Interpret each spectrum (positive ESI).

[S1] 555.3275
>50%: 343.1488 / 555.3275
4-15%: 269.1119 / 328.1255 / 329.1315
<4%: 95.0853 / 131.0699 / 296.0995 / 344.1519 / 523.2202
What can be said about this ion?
Unknown. tR 8.4 min.

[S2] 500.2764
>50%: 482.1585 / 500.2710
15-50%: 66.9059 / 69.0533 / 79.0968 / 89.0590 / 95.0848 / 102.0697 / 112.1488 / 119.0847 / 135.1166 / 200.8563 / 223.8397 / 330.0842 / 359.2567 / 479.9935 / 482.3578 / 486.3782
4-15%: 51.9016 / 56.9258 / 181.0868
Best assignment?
[M+H]+ of LPE 20:5, C25H42NO7P (rule-based lipid annotation). tR 8.6 min.
Peak formulas, by exact mass: 95.0848: C7H11+; 119.0847: C9H11+; 135.1166: C10H15+; 181.0868: C13H11N+•; 330.0842: C14H19O7P+•; 359.2567: C23H35O3+; 500.2710: precursor

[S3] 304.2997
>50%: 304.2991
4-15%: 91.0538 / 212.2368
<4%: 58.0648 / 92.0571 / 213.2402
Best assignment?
[M]+ of C21H38N: Benzododecinium, CCCCCCCCCCCC[N+](C)(C)Cc1ccccc1, or an isomer much like it. Likely class: Benzene and substituted derivatives. (p = 0.93). tR 8.7 min.
Peak formulas, by exact mass: 58.0648: C3H8N+; 91.0538: C7H7+; 212.2368: C14H30N+ (loss of C7H8); 304.2991: precursor
Candidates for C21H38N [M]+, with the chance of each: 93% Benzododecinium, CCCCCCCCCCCC[N+](C)(C)Cc1ccccc1; 7% none of these

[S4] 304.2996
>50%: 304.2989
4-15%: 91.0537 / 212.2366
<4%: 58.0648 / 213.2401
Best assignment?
[M]+ of C21H38N: Benzododecinium, CCCCCCCCCCCC[N+](C)(C)Cc1ccccc1, or an isomer much like it. Likely class: Benzene and substituted derivatives. (p = 0.97). tR 8.8 min.
Peak formulas, by exact mass: 58.0648: C3H8N+; 91.0537: C7H7+; 212.2366: C14H30N+ (loss of C7H8); 304.2989: precursor
Candidates for C21H38N [M]+, with the chance of each: 97% Benzododecinium, CCCCCCCCCCCC[N+](C)(C)Cc1ccccc1; 3% none of these

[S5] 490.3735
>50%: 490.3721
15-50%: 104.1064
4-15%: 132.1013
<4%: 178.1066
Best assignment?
The ion is C26H52NO7+. (p = 0.99). tR 9.1 min.
Peak formulas, by exact mass: 104.1064: C5H14NO+; 132.1013: C6H14NO2+; 178.1066: C7H16NO4+; 490.3721: precursor

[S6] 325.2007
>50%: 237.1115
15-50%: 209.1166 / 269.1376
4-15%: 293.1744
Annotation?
Best ion formula, uncertain: C18H29O5+. (p = 0.84). tR 9.1 min.
Peak formulas, by exact mass: 209.1166: C12H17O3+; 237.1115: C13H17O4+ (loss of C5H12O); 269.1376: C14H21O5+ (loss of C4H8); 293.1744: C17H25O4+ (loss of CH4O)

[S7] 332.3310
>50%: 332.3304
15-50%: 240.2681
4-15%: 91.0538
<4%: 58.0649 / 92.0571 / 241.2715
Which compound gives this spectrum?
[M]+ of C23H42N: Benzyl-dimethyl-tetradecylammonium, CCCCCCCCCCCCCC[N+](C)(C)Cc1ccccc1, or an isomer much like it. Likely class: Benzene and substituted derivatives. (p = 0.96). tR 9.2 min.
Peak formulas, by exact mass: 58.0649: C3H8N+; 91.0538: C7H7+; 240.2681: C16H34N+ (loss of C7H8); 332.3304: precursor
Candidates for C23H42N [M]+, with the chance of each: 96% Benzyl-dimethyl-tetradecylammonium, CCCCCCCCCCCCCC[N+](C)(C)Cc1ccccc1; 4% none of these

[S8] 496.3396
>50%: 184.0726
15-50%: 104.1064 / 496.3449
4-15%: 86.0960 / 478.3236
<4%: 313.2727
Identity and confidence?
Level 3: LPC 16:0 | C24H50NO7P | [M+H]+. tR 9.3 min.
Peak formulas, by exact mass: 86.0960: C5H12N+; 104.1064: C5H14NO+; 184.0726: C5H15NO4P+

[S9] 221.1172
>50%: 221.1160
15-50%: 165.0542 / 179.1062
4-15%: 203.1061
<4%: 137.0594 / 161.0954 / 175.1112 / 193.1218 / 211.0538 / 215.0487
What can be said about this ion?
The ion is C13H17O3+. (p = 1.00). tR 9.5 min.
Peak formulas, by exact mass: 161.0954: C11H13O+ (loss of C2H4O2); 165.0542: C9H9O3+ (loss of C4H8); 175.1112: C12H15O+ (loss of CH2O2); 179.1062: C11H15O2+ (loss of C2H2O); 193.1218: C12H17O2+ (loss of CO); 203.1061: C13H15O2+ (loss of H2O); 221.1160: precursor

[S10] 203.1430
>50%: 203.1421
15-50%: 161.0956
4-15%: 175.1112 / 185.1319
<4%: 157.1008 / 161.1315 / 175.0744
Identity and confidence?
The ion is C14H19O+. (p = 1.00). tR 9.5 min.
Peak formulas, by exact mass: 157.1008: C12H13+ (loss of C2H6O); 161.0956: C11H13O+ (loss of C3H6); 161.1315: C12H17+ (loss of C2H2O); 175.1112: C12H15O+ (loss of C2H4); 185.1319: C14H17+ (loss of H2O); 203.1421: precursor

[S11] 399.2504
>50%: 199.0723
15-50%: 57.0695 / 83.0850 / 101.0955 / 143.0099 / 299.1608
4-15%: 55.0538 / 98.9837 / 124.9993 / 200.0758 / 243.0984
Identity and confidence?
Level 2: Tri(butoxyethyl)phosphate | C18H39O7P | [M+H]+ | CCCCOCCOP(=O)(OCCOCCCC)OCCOCCCC. tR 9.6 min.
Peak formulas, by exact mass: 57.0695: C4H9+; 83.0850: C6H11+; 98.9837: H4O4P+; 101.0955: C6H13O+; 124.9993: C2H6O4P+; 143.0099: C2H8O5P+; 199.0723: C6H16O5P+; 243.0984: C8H20O6P+; 299.1608: C12H28O6P+

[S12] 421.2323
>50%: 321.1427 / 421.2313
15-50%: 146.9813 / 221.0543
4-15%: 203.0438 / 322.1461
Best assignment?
C18H39NaO7P+; most likely C18H39O7P as [M+Na]+. No structure assigned. Likely class: Organic phosphoric acids and derivatives. (p = 1.00). tR 9.6 min.
Peak formulas, by exact mass: 146.9813: C2H5NaO4P+; 203.0438: C6H13NaO4P+; 221.0543: C6H15NaO5P+; 321.1427: C12H27NaO6P+; 421.2313: precursor
Candidates for C18H39O7P [M+Na]+, with the chance of each: 17% Tri(butoxyethyl)phosphate, CCCCOCCOP(=O)(OCCOCCCC)OCCOCCCC; 83% none of these

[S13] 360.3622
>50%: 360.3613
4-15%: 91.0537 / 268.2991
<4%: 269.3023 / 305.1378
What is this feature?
[M]+ of C25H46N: Cetalkonium, CCCCCCCCCCCCCCCC[N+](C)(C)Cc1ccccc1, or an isomer much like it. Likely class: Benzene and substituted derivatives. (p = 0.97). tR 9.6 min.
Peak formulas, by exact mass: 91.0537: C7H7+; 268.2991: C18H38N+ (loss of C7H8); 360.3613: precursor
Candidates for C25H46N [M]+, with the chance of each: 97% Cetalkonium, CCCCCCCCCCCCCCCC[N+](C)(C)Cc1ccccc1; 3% none of these

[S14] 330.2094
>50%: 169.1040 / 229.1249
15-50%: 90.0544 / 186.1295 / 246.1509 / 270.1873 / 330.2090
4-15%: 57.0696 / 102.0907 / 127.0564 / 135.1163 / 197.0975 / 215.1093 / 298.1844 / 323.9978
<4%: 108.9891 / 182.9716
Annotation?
C17H32NO3S+; most likely C17H31NO3S as [M+H]+. No structure assigned. Likely class: Carboxylic acids and derivatives. (p = 0.91). tR 9.7 min.
Peak formulas, by exact mass: 57.0696: C4H9+; 90.0544: C3H8NO2+; 102.0907: C5H12NO+; 127.0564: C7H11S+; 135.1163: C10H15+; 169.1040: C10H17S+; 186.1295: C10H20NS+; 215.1093: C11H19O2S+; 229.1249: C12H21O2S+; 246.1509: C12H24NO2S+ (loss of C5H8O); 270.1873: C15H28NOS+ (loss of C2H4O2); 330.2090: precursor

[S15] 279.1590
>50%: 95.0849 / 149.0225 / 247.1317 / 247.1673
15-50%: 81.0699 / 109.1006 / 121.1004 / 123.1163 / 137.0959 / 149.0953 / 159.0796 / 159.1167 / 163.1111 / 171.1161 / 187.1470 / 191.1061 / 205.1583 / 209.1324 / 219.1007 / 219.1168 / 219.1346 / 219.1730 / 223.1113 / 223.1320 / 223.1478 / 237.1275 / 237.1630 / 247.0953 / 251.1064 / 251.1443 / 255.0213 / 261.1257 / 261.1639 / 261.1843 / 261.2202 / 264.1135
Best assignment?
The ion is C16H23O4+. (p = 1.00). tR 9.8 min.
Peak formulas, by exact mass: 81.0699: C6H9+; 95.0849: C7H11+; 109.1006: C8H13+; 121.1004: C9H13+; 123.1163: C9H15+; 137.0959: C9H13O+; 149.0225: C8H5O3+; 149.0953: C10H13O+; 159.0796: C11H11O+; 159.1167: C12H15+; 163.1111: C11H15O+; 171.1161: C13H15+; 187.1470: C14H19+ (loss of C2H4O4); 191.1061: C12H15O2+ (loss of C4H8O2); 205.1583: C14H21O+ (loss of C2H2O3); 219.1007: C13H15O3+ (loss of C3H8O); 223.1320: C13H19O3+ (loss of C3H4O); 247.1317: C15H19O3+ (loss of CH4O)

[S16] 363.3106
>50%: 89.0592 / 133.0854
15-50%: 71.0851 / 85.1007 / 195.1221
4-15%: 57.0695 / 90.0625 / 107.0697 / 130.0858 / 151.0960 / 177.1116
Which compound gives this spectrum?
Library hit: 3,6,9,12-Tetraoxatetracosan-1-ol; C20H42O5; [M+H]+; O(CCOCCCCCCCCCCCC)CCOCCOCCO. Chain, branch and double-bond positions are not determined. tR 10.2 min.
Peak formulas, by exact mass: 57.0695: C4H9+; 71.0851: C5H11+; 85.1007: C6H13+; 107.0697: C4H11O3+; 151.0960: C6H15O4+; 195.1221: C8H19O5+

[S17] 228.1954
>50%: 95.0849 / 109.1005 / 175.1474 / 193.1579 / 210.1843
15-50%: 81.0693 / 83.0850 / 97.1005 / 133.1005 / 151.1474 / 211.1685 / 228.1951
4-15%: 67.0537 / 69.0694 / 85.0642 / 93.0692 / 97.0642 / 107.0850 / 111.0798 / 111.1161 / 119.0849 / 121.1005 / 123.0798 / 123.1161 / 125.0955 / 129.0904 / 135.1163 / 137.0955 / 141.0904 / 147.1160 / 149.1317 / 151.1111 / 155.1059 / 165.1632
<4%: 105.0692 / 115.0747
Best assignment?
The ion is C13H26NO2+. Likely class: Fatty Acyls. (p = 1.00). tR 10.8 min.
Peak formulas, by exact mass: 67.0537: C5H7+; 69.0694: C5H9+; 81.0693: C6H9+; 83.0850: C6H11+; 85.0642: C5H9O+; 93.0692: C7H9+; 95.0849: C7H11+; 97.0642: C6H9O+; 97.1005: C7H13+; 107.0850: C8H11+; 109.1005: C8H13+; 111.0798: C7H11O+; 111.1161: C8H15+; 119.0849: C9H11+; 121.1005: C9H13+; 123.0798: C8H11O+; 123.1161: C9H15+; 125.0955: C8H13O+; 129.0904: C7H13O2+ (loss of C6H13N); 133.1005: C10H13+ (loss of C3H13NO2); 135.1163: C10H15+ (loss of C3H11NO2); 141.0904: C8H13O2+ (loss of C5H13N); 147.1160: C11H15+ (loss of C2H11NO2); 149.1317: C11H17+ (loss of C2H9NO2); 151.1111: C10H15O+ (loss of C3H11NO); 151.1474: C11H19+ (loss of C2H7NO2); 155.1059: C9H15O2+ (loss of C4H11N); 165.1632: C12H21+ (loss of CH5NO2); 175.1474: C13H19+ (loss of 2 H2O + NH3); 193.1579: C13H21O+ (loss of H2O + NH3); 210.1843: C13H24NO+ (loss of H2O); 211.1685: C13H23O2+ (loss of NH3); 228.1951: precursor

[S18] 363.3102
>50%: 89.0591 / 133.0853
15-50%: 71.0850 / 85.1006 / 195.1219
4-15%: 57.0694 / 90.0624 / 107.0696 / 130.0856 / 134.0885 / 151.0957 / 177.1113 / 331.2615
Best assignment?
Level 3: C20H42O5 | [M+H]+ | 3,6,9,12-Tetraoxatetracosan-1-ol or isomer | CCCCCCCCCCCCOCCOCCOCCOCCO Chain, branch and double-bond positions are not determined. tR 10.8 min.
Peak formulas, by exact mass: 57.0694: C4H9+; 71.0850: C5H11+; 85.1006: C6H13+; 107.0696: C4H11O3+; 151.0957: C6H15O4+; 195.1219: C8H19O5+

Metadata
Source given for the study: environmental samples
Acquired on: LTQ Orbitrap Elite
Study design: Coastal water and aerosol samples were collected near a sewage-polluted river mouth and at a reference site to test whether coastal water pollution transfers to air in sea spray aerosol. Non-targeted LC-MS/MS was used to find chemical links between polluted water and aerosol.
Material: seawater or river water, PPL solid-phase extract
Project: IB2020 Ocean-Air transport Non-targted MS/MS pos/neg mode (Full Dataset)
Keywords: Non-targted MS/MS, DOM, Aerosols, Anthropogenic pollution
